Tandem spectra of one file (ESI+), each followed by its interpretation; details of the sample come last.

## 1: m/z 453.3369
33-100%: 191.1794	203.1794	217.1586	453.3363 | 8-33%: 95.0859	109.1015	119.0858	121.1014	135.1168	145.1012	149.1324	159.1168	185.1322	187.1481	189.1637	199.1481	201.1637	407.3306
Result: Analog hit: 3-Hydroxy-11-ursen-28,13-olide | CC1CCC23CCC4(C)C5(C)CCC6C(C)(C)C(O)CCC6(C)C5C=CC4(OC2=O)C3C1C | [M+H-H2O]+ | delta +15.9949 | +O. Ion formula C30H45O3+. The formula is firmer than the structure. Observed at 283 s.
Fragment ions: m/z 95.0859 C7H11+; m/z 109.1015 C8H13+; m/z 119.0858 C9H11+; m/z 121.1014 C9H13+; m/z 135.1168 C10H15+; m/z 145.1012 C11H13+; m/z 149.1324 C11H17+; m/z 159.1168 C12H15+; m/z 185.1322 C14H17+; m/z 187.1481 C14H19+; m/z 189.1637 C14H21+; m/z 191.1794 C14H23+; m/z 199.1481 C15H19+; m/z 201.1637 C15H21+; m/z 203.1794 C15H23+; m/z 217.1586 C15H21O+; m/z 407.3306 C29H43O+ (loss of CH2O2); m/z 453.3363 C30H45O3+ precursor

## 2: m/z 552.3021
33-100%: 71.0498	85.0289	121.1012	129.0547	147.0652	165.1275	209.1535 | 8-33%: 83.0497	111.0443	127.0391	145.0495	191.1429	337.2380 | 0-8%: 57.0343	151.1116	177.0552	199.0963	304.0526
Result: Likely formula C25H42O12 ([M+NH4]+, ion C25H46NO12+). Observed at 283 s.
Fragment ions: m/z 57.0343 C3H5O+; m/z 71.0498 C4H7O+; m/z 83.0497 C5H7O+; m/z 85.0289 C4H5O2+; m/z 111.0443 C6H7O2+; m/z 121.1012 C9H13+; m/z 127.0391 C6H7O3+; m/z 129.0547 C6H9O3+; m/z 145.0495 C6H9O4+; m/z 147.0652 C6H11O4+; m/z 151.1116 C10H15O+; m/z 165.1275 C11H17O+; m/z 177.0552 C10H9O3+; m/z 191.1429 C13H19O+; m/z 199.0963 C10H15O4+; m/z 209.1535 C13H21O2+; m/z 337.2380 C20H33O4+

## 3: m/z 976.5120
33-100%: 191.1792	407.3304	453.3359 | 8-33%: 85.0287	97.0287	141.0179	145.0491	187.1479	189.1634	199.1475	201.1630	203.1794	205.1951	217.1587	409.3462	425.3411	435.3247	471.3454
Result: Likely formula C47H74O20 ([M+NH4]+, ion C47H78NO20+). Observed at 283 s.
Fragment ions: m/z 85.0287 C4H5O2+; m/z 97.0287 C5H5O2+; m/z 141.0179 C6H5O4+; m/z 145.0491 C6H9O4+; m/z 187.1479 C14H19+; m/z 189.1634 C14H21+; m/z 191.1792 C14H23+; m/z 199.1475 C15H19+; m/z 201.1630 C15H21+; m/z 203.1794 C15H23+; m/z 205.1951 C15H25+; m/z 217.1587 C15H21O+; m/z 407.3304 C29H43O+; m/z 409.3462 C29H45O+; m/z 425.3411 C29H45O2+; m/z 435.3247 C30H43O2+; m/z 453.3359 C30H45O3+

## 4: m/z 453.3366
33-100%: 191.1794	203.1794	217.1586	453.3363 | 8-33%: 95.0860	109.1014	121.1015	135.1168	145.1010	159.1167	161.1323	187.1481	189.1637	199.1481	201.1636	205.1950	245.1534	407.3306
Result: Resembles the [M+H-H2O]+ spectrum of 3-Hydroxy-11-ursen-28,13-olide (CC1CCC23CCC4(C)C5(C)CCC6C(C)(C)C(O)CCC6(C)C5C=CC4(OC2=O)C3C1C, m/z 437.3414); the precursor differs by +O. Ion formula C30H45O3+. The formula is firmer than the structure. May be an in-source fragment of scan 3. Observed at 284 s.
Fragment ions: m/z 95.0860 C7H11+; m/z 109.1014 C8H13+; m/z 121.1015 C9H13+; m/z 135.1168 C10H15+; m/z 145.1010 C11H13+; m/z 159.1167 C12H15+; m/z 161.1323 C12H17+; m/z 187.1481 C14H19+; m/z 189.1637 C14H21+; m/z 191.1794 C14H23+; m/z 199.1481 C15H19+; m/z 201.1636 C15H21+; m/z 203.1794 C15H23+; m/z 217.1586 C15H21O+; m/z 245.1534 C16H21O2+; m/z 407.3306 C29H43O+ (loss of CH2O2); m/z 453.3363 C30H45O3+ precursor

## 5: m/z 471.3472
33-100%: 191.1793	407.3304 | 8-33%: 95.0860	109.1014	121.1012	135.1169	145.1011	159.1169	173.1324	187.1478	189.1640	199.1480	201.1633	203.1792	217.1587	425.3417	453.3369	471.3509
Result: The ion is C30H47O4+. Class: Prenol lipids. Observed at 284 s.
Fragment ions: m/z 95.0860 C7H11+; m/z 109.1014 C8H13+; m/z 121.1012 C9H13+; m/z 135.1169 C10H15+; m/z 145.1011 C11H13+; m/z 159.1169 C12H15+; m/z 173.1324 C13H17+; m/z 187.1478 C14H19+; m/z 189.1640 C14H21+; m/z 191.1793 C14H23+; m/z 199.1480 C15H19+; m/z 201.1633 C15H21+; m/z 203.1792 C15H23+; m/z 217.1587 C15H21O+; m/z 407.3304 C29H43O+ (loss of CH2O2 + H2O); m/z 425.3417 C29H45O2+ (loss of CH2O2); m/z 453.3369 C30H45O3+ (loss of H2O); m/z 471.3509 C30H47O4+ precursor

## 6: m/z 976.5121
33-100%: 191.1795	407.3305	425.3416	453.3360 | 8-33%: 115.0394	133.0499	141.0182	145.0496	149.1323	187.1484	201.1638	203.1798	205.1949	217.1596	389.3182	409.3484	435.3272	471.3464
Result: Likely formula C47H74O20 ([M+NH4]+, ion C47H78NO20+). Observed at 284 s.
Fragment ions: m/z 115.0394 C5H7O3+; m/z 133.0499 C5H9O4+; m/z 141.0182 C6H5O4+; m/z 145.0496 C6H9O4+; m/z 149.1323 C11H17+; m/z 187.1484 C14H19+; m/z 191.1795 C14H23+; m/z 201.1638 C15H21+; m/z 203.1798 C15H23+; m/z 205.1949 C15H25+; m/z 217.1596 C15H21O+; m/z 407.3305 C29H43O+; m/z 425.3416 C29H45O2+; m/z 453.3360 C30H45O3+; m/z 471.3464 C30H47O4+

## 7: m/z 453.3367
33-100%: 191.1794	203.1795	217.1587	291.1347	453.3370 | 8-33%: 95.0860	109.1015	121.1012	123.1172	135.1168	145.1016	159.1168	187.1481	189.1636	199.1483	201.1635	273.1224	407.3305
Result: The ion is C30H45O3+. Observed at 285 s.
Fragment ions: m/z 95.0860 C7H11+; m/z 109.1015 C8H13+; m/z 121.1012 C9H13+; m/z 123.1172 C9H15+; m/z 135.1168 C10H15+; m/z 145.1016 C11H13+; m/z 159.1168 C12H15+; m/z 187.1481 C14H19+; m/z 189.1636 C14H21+; m/z 191.1794 C14H23+; m/z 199.1483 C15H19+; m/z 201.1635 C15H21+; m/z 203.1795 C15H23+; m/z 217.1587 C15H21O+; m/z 407.3305 C29H43O+ (loss of CH2O2); m/z 453.3370 C30H45O3+ precursor

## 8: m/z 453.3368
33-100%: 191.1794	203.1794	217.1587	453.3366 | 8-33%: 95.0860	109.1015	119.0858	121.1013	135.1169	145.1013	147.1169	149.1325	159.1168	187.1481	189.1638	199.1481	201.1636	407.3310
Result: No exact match. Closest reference: 3-Hydroxy-11-ursen-28,13-olide, CC1CCC23CCC4(C)C5(C)CCC6C(C)(C)C(O)CCC6(C)C5C=CC4(OC2=O)C3C1C ([M+H-H2O]+ 437.3414), shifted by +15.9949 (+O). That gives C30H45O3+. The formula is firmer than the structure. Co-elutes with scan 3, which gives this ion as a fragment: possibly formed in the source. Observed at 287 s.
Fragment ions: m/z 95.0860 C7H11+; m/z 109.1015 C8H13+; m/z 119.0858 C9H11+; m/z 121.1013 C9H13+; m/z 135.1169 C10H15+; m/z 145.1013 C11H13+; m/z 147.1169 C11H15+; m/z 149.1325 C11H17+; m/z 159.1168 C12H15+; m/z 187.1481 C14H19+; m/z 189.1638 C14H21+; m/z 191.1794 C14H23+; m/z 199.1481 C15H19+; m/z 201.1636 C15H21+; m/z 203.1794 C15H23+; m/z 217.1587 C15H21O+; m/z 407.3310 C29H43O+ (loss of CH2O2); m/z 453.3366 C30H45O3+ precursor

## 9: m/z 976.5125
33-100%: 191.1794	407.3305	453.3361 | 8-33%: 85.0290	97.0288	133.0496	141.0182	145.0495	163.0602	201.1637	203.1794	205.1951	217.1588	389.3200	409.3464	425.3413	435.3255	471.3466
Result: Likely formula C47H74O20 ([M+NH4]+, ion C47H78NO20+). Observed at 287 s.
Fragment ions: m/z 85.0290 C4H5O2+; m/z 97.0288 C5H5O2+; m/z 133.0496 C5H9O4+; m/z 141.0182 C6H5O4+; m/z 145.0495 C6H9O4+; m/z 163.0602 C6H11O5+; m/z 191.1794 C14H23+; m/z 201.1637 C15H21+; m/z 203.1794 C15H23+; m/z 205.1951 C15H25+; m/z 217.1588 C15H21O+; m/z 389.3200 C29H41+; m/z 407.3305 C29H43O+; m/z 409.3464 C29H45O+; m/z 425.3413 C29H45O2+; m/z 435.3255 C30H43O2+; m/z 453.3361 C30H45O3+; m/z 471.3466 C30H47O4+

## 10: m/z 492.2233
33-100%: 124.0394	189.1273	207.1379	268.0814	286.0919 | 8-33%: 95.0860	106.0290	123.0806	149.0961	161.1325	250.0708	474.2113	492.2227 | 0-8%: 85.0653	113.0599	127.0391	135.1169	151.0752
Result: The ion is C25H34NO9+. Observed at 287 s.
Fragment ions: m/z 85.0653 C5H9O+; m/z 95.0860 C7H11+; m/z 106.0290 C6H4NO+; m/z 113.0599 C6H9O2+; m/z 123.0806 C8H11O+; m/z 124.0394 C6H6NO2+; m/z 127.0391 C6H7O3+; m/z 135.1169 C10H15+; m/z 149.0961 C10H13O+; m/z 151.0752 C9H11O2+; m/z 161.1325 C12H17+; m/z 189.1273 C13H17O+; m/z 207.1379 C13H19O2+; m/z 250.0708 C12H12NO5+; m/z 268.0814 C12H14NO6+; m/z 286.0919 C12H16NO7+; m/z 474.2113 C25H32NO8+ (loss of H2O); m/z 492.2227 C25H34NO9+ precursor

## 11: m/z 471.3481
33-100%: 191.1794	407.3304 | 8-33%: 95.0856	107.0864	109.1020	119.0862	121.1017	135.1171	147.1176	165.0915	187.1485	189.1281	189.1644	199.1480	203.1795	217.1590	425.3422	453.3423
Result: The ion is C30H47O4+. Observed at 289 s.
Fragment ions: m/z 95.0856 C7H11+; m/z 107.0864 C8H11+; m/z 109.1020 C8H13+; m/z 119.0862 C9H11+; m/z 121.1017 C9H13+; m/z 135.1171 C10H15+; m/z 147.1176 C11H15+; m/z 165.0915 C10H13O2+; m/z 187.1485 C14H19+; m/z 189.1281 C13H17O+; m/z 189.1644 C14H21+; m/z 191.1794 C14H23+; m/z 199.1480 C15H19+; m/z 203.1795 C15H23+; m/z 217.1590 C15H21O+; m/z 407.3304 C29H43O+ (loss of CH2O2 + H2O); m/z 425.3422 C29H45O2+ (loss of CH2O2)

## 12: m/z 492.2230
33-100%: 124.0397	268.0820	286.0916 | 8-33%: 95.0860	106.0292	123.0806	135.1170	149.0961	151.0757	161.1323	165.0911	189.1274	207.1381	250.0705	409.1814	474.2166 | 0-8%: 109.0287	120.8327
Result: The ion is C25H34NO9+. Observed at 289 s.
Fragment ions: m/z 95.0860 C7H11+; m/z 106.0292 C6H4NO+; m/z 109.0287 C6H5O2+; m/z 123.0806 C8H11O+; m/z 124.0397 C6H6NO2+; m/z 135.1170 C10H15+; m/z 149.0961 C10H13O+; m/z 151.0757 C9H11O2+; m/z 161.1323 C12H17+; m/z 165.0911 C10H13O2+; m/z 189.1274 C13H17O+; m/z 207.1381 C13H19O2+; m/z 250.0705 C12H12NO5+; m/z 268.0820 C12H14NO6+; m/z 286.0916 C12H16NO7+

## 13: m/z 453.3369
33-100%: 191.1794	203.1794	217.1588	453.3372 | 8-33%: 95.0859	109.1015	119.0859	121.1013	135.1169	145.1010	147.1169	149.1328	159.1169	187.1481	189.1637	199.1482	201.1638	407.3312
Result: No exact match. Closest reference: 3-Hydroxy-11-ursen-28,13-olide, CC1CCC23CCC4(C)C5(C)CCC6C(C)(C)C(O)CCC6(C)C5C=CC4(OC2=O)C3C1C ([M+H-H2O]+ 437.3414), shifted by +15.9949 (+O). Ion formula C30H45O3+. The scaffold is a hypothesis. Observed at 295 s.
Fragment ions: m/z 95.0859 C7H11+; m/z 109.1015 C8H13+; m/z 119.0859 C9H11+; m/z 121.1013 C9H13+; m/z 135.1169 C10H15+; m/z 145.1010 C11H13+; m/z 147.1169 C11H15+; m/z 149.1328 C11H17+; m/z 159.1169 C12H15+; m/z 187.1481 C14H19+; m/z 189.1637 C14H21+; m/z 191.1794 C14H23+; m/z 199.1482 C15H19+; m/z 201.1638 C15H21+; m/z 203.1794 C15H23+; m/z 217.1588 C15H21O+; m/z 407.3312 C29H43O+ (loss of CH2O2); m/z 453.3372 C30H45O3+ precursor

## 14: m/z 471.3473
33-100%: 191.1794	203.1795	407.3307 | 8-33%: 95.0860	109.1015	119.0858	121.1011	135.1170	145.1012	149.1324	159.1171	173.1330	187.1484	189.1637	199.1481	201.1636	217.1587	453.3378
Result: The ion is C30H47O4+. Observed at 295 s.
Fragment ions: m/z 95.0860 C7H11+; m/z 109.1015 C8H13+; m/z 119.0858 C9H11+; m/z 121.1011 C9H13+; m/z 135.1170 C10H15+; m/z 145.1012 C11H13+; m/z 149.1324 C11H17+; m/z 159.1171 C12H15+; m/z 173.1330 C13H17+; m/z 187.1484 C14H19+; m/z 189.1637 C14H21+; m/z 191.1794 C14H23+; m/z 199.1481 C15H19+; m/z 201.1636 C15H21+; m/z 203.1795 C15H23+; m/z 217.1587 C15H21O+; m/z 407.3307 C29H43O+ (loss of CH2O2 + H2O)

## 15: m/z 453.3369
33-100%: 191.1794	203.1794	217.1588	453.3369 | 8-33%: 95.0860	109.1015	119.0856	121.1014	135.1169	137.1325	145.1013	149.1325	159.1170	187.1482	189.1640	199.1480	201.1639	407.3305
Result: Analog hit: 3-Hydroxy-11-ursen-28,13-olide | CC1CCC23CCC4(C)C5(C)CCC6C(C)(C)C(O)CCC6(C)C5C=CC4(OC2=O)C3C1C | [M+H-H2O]+ | delta +15.9949 | +O. That gives C30H45O3+. Treat the relationship as a lead only. Possibly an in-source product of scan 14. Observed at 296 s.
Fragment ions: m/z 95.0860 C7H11+; m/z 109.1015 C8H13+; m/z 119.0856 C9H11+; m/z 121.1014 C9H13+; m/z 135.1169 C10H15+; m/z 137.1325 C10H17+; m/z 145.1013 C11H13+; m/z 149.1325 C11H17+; m/z 159.1170 C12H15+; m/z 187.1482 C14H19+; m/z 189.1640 C14H21+; m/z 191.1794 C14H23+; m/z 199.1480 C15H19+; m/z 201.1639 C15H21+; m/z 203.1794 C15H23+; m/z 217.1588 C15H21O+; m/z 407.3305 C29H43O+ (loss of CH2O2); m/z 453.3369 C30H45O3+ precursor

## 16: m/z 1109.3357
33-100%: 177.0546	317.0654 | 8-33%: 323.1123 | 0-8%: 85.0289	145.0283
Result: The ion is C50H61O28+. Observed at 299 s.
Fragment ions: m/z 85.0289 C4H5O2+; m/z 145.0283 C9H5O2+; m/z 177.0546 C10H9O3+; m/z 317.0654 C16H13O7+; m/z 323.1123 C16H19O7+

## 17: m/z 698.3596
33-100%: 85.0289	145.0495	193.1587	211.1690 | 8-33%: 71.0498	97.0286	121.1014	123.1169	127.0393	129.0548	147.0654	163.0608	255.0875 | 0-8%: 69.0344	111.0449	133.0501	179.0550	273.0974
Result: Likely formula C31H52O16 ([M+NH4]+, ion C31H56NO16+). Observed at 300 s.
Fragment ions: m/z 69.0344 C4H5O+; m/z 71.0498 C4H7O+; m/z 85.0289 C4H5O2+; m/z 97.0286 C5H5O2+; m/z 111.0449 C6H7O2+; m/z 121.1014 C9H13+; m/z 123.1169 C9H15+; m/z 127.0393 C6H7O3+; m/z 129.0548 C6H9O3+; m/z 133.0501 C5H9O4+; m/z 145.0495 C6H9O4+; m/z 147.0654 C6H11O4+; m/z 163.0608 C6H11O5+; m/z 179.0550 C6H11O6+; m/z 193.1587 C13H21O+; m/z 211.1690 C13H23O2+; m/z 273.0974 C12H17O7+

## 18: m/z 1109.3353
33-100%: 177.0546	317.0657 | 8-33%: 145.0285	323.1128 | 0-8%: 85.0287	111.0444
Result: The ion is C50H61O28+. Class: Flavonoids. Observed at 300 s.
Fragment ions: m/z 85.0287 C4H5O2+; m/z 111.0444 C6H7O2+; m/z 145.0285 C9H5O2+; m/z 177.0546 C10H9O3+; m/z 317.0657 C16H13O7+; m/z 323.1128 C16H19O7+

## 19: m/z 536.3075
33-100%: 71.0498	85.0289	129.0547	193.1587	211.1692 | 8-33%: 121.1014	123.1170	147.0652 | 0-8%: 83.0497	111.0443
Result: Likely formula C25H42O11 ([M+NH4]+, ion C25H46NO11+). Observed at 306 s.
Fragment ions: m/z 71.0498 C4H7O+; m/z 83.0497 C5H7O+; m/z 85.0289 C4H5O2+; m/z 111.0443 C6H7O2+; m/z 121.1014 C9H13+; m/z 123.1170 C9H15+; m/z 129.0547 C6H9O3+; m/z 147.0652 C6H11O4+; m/z 193.1587 C13H21O+; m/z 211.1692 C13H23O2+

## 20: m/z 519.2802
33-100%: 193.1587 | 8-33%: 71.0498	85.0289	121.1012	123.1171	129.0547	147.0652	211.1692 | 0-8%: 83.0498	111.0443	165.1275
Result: The ion is C25H43O11+. Observed at 307 s.
Fragment ions: m/z 71.0498 C4H7O+; m/z 83.0498 C5H7O+; m/z 85.0289 C4H5O2+; m/z 111.0443 C6H7O2+; m/z 121.1012 C9H13+; m/z 123.1171 C9H15+; m/z 129.0547 C6H9O3+; m/z 147.0652 C6H11O4+; m/z 165.1275 C11H17O+; m/z 193.1587 C13H21O+; m/z 211.1692 C13H23O2+

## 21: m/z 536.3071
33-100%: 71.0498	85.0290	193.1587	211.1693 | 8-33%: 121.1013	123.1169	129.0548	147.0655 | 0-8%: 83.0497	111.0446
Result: Likely formula C25H42O11 ([M+NH4]+, ion C25H46NO11+). Observed at 308 s.
Fragment ions: m/z 71.0498 C4H7O+; m/z 83.0497 C5H7O+; m/z 85.0290 C4H5O2+; m/z 111.0446 C6H7O2+; m/z 121.1013 C9H13+; m/z 123.1169 C9H15+; m/z 129.0548 C6H9O3+; m/z 147.0655 C6H11O4+; m/z 193.1587 C13H21O+; m/z 211.1693 C13H23O2+

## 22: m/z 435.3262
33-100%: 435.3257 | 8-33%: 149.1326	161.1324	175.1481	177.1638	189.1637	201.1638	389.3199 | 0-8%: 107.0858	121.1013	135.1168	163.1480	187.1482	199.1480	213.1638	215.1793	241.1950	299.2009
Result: The ion is C30H43O2+. Observed at 309 s.
Fragment ions: m/z 107.0858 C8H11+; m/z 121.1013 C9H13+; m/z 135.1168 C10H15+; m/z 149.1326 C11H17+; m/z 161.1324 C12H17+; m/z 163.1480 C12H19+; m/z 175.1481 C13H19+; m/z 177.1638 C13H21+; m/z 187.1482 C14H19+; m/z 189.1637 C14H21+; m/z 199.1480 C15H19+; m/z 201.1638 C15H21+; m/z 213.1638 C16H21+; m/z 215.1793 C16H23+; m/z 241.1950 C18H25+; m/z 299.2009 C20H27O2+; m/z 389.3199 C29H41+ (loss of CH2O2); m/z 435.3257 C30H43O2+ precursor

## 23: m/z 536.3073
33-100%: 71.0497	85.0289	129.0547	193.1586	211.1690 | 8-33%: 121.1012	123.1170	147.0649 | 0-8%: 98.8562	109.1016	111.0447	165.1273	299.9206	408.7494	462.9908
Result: Likely formula C25H42O11 ([M+NH4]+, ion C25H46NO11+). Observed at 309 s.
Fragment ions: m/z 71.0497 C4H7O+; m/z 85.0289 C4H5O2+; m/z 109.1016 C8H13+; m/z 111.0447 C6H7O2+; m/z 121.1012 C9H13+; m/z 123.1170 C9H15+; m/z 129.0547 C6H9O3+; m/z 147.0649 C6H11O4+; m/z 165.1273 C11H17O+; m/z 193.1586 C13H21O+; m/z 211.1690 C13H23O2+

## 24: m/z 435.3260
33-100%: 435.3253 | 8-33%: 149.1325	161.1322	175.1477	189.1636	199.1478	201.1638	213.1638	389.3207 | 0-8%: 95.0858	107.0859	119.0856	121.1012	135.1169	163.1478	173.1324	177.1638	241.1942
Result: The ion is C30H43O2+. Observed at 310 s.
Fragment ions: m/z 95.0858 C7H11+; m/z 107.0859 C8H11+; m/z 119.0856 C9H11+; m/z 121.1012 C9H13+; m/z 135.1169 C10H15+; m/z 149.1325 C11H17+; m/z 161.1322 C12H17+; m/z 163.1478 C12H19+; m/z 173.1324 C13H17+; m/z 175.1477 C13H19+; m/z 177.1638 C13H21+; m/z 189.1636 C14H21+; m/z 199.1478 C15H19+; m/z 201.1638 C15H21+; m/z 213.1638 C16H21+; m/z 241.1942 C18H25+; m/z 389.3207 C29H41+ (loss of CH2O2); m/z 435.3253 C30H43O2+ precursor

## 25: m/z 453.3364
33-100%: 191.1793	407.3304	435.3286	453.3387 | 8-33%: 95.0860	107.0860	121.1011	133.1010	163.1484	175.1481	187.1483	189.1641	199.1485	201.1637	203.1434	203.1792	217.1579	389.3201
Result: The ion is C30H45O3+. Observed at 310 s.
Fragment ions: m/z 95.0860 C7H11+; m/z 107.0860 C8H11+; m/z 121.1011 C9H13+; m/z 133.1010 C10H13+; m/z 163.1484 C12H19+; m/z 175.1481 C13H19+; m/z 187.1483 C14H19+; m/z 189.1641 C14H21+; m/z 191.1793 C14H23+; m/z 199.1485 C15H19+; m/z 201.1637 C15H21+; m/z 203.1434 C14H19O+; m/z 203.1792 C15H23+; m/z 217.1579 C15H21O+; m/z 389.3201 C29H41+ (loss of CH2O2 + H2O); m/z 407.3304 C29H43O+ (loss of CH2O2); m/z 453.3387 C30H45O3+ precursor

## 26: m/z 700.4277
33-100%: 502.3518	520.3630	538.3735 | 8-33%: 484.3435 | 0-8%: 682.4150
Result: C36H53F3N9O2+ fits the precursor and fragments; [M+H]+ of C36H52F3N9O2. Structure not assigned. Observed at 313 s.
Fragment ions: m/z 520.3630 C29H45F3N5+; m/z 538.3735 C29H47F3N5O+; m/z 682.4150 C36H51F3N9O+ (loss of H2O)

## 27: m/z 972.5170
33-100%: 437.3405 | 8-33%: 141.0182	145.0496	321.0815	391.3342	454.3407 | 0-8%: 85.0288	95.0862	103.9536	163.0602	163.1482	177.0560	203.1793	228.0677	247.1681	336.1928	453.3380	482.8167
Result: Likely formula C48H74O19 ([M+NH4]+, ion C48H78NO19+). Observed at 316 s.
Fragment ions: m/z 85.0288 C4H5O2+; m/z 95.0862 C7H11+; m/z 141.0182 C6H5O4+; m/z 145.0496 C6H9O4+; m/z 163.0602 C6H11O5+; m/z 163.1482 C12H19+; m/z 203.1793 C15H23+; m/z 321.0815 C12H17O10+; m/z 437.3405 C30H45O2+
Structure candidates for C48H74O19 [M+NH4]+, most likely first: 6% CC1(C)CC(=O)C2(C)CCC3(C)C(=CCC4C5(C)CCC(OC6OC(C(=O)O)C(O)C(O)C6OC6OC(CO)C(O)C(O)C6OC6OC(CO)C(O)C(O)C6O)C(C)(C=O)C5CCC43C)C2C1; 6% CC1(C)CCC2(C(=O)OC3OC(CO)C(O)C(O)C3O)CCC3(C)C(=C2C1)C=CC1C2(C)CCC(OC4OC(C(=O)O)C(O)C(OC5OC(CO)C(O)C(O)C5O)C4O)C(C)(C)C2CCC13C (in silico); 88% other

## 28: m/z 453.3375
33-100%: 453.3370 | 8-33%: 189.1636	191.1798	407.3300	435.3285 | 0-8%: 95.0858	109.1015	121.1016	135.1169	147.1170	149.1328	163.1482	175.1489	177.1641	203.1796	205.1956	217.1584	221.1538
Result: The ion is C30H45O3+. Possibly formed in the source. Observed at 317 s.
Fragment ions: m/z 95.0858 C7H11+; m/z 109.1015 C8H13+; m/z 121.1016 C9H13+; m/z 135.1169 C10H15+; m/z 147.1170 C11H15+; m/z 149.1328 C11H17+; m/z 163.1482 C12H19+; m/z 175.1489 C13H19+; m/z 177.1641 C13H21+; m/z 189.1636 C14H21+; m/z 191.1798 C14H23+; m/z 203.1796 C15H23+; m/z 205.1956 C15H25+; m/z 217.1584 C15H21O+; m/z 221.1538 C14H21O2+; m/z 407.3300 C29H43O+ (loss of CH2O2); m/z 453.3370 C30H45O3+ precursor

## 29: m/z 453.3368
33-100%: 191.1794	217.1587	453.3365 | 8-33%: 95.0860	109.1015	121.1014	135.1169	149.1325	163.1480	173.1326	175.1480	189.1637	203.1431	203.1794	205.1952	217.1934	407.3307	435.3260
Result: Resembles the [M+H-H2O]+ spectrum of Oleanolic acid (CC1(C)CCC2(C(=O)O)CCC3(C)C(=CCC4C5(C)CCC(O)C(C)(C)C5CCC43C)C2C1, m/z 439.3571); the precursor differs by +O -H2. That gives C30H45O3+. Suggests CH2 oxidized to a carbonyl. The link is tentative. Observed at 319 s.
Fragment ions: m/z 95.0860 C7H11+; m/z 109.1015 C8H13+; m/z 121.1014 C9H13+; m/z 135.1169 C10H15+; m/z 149.1325 C11H17+; m/z 163.1480 C12H19+; m/z 175.1480 C13H19+; m/z 189.1637 C14H21+; m/z 191.1794 C14H23+; m/z 203.1431 C14H19O+; m/z 203.1794 C15H23+; m/z 205.1952 C15H25+; m/z 217.1587 C15H21O+; m/z 407.3307 C29H43O+ (loss of CH2O2); m/z 453.3365 C30H45O3+ precursor

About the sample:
Source: Praecereus saxicola
MS platform: Orbitrap Fusion
Study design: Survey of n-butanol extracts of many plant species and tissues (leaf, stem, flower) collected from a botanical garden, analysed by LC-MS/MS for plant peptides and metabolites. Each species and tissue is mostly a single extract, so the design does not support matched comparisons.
Setting: botanical garden, adult live plants
Material: leaf
Study: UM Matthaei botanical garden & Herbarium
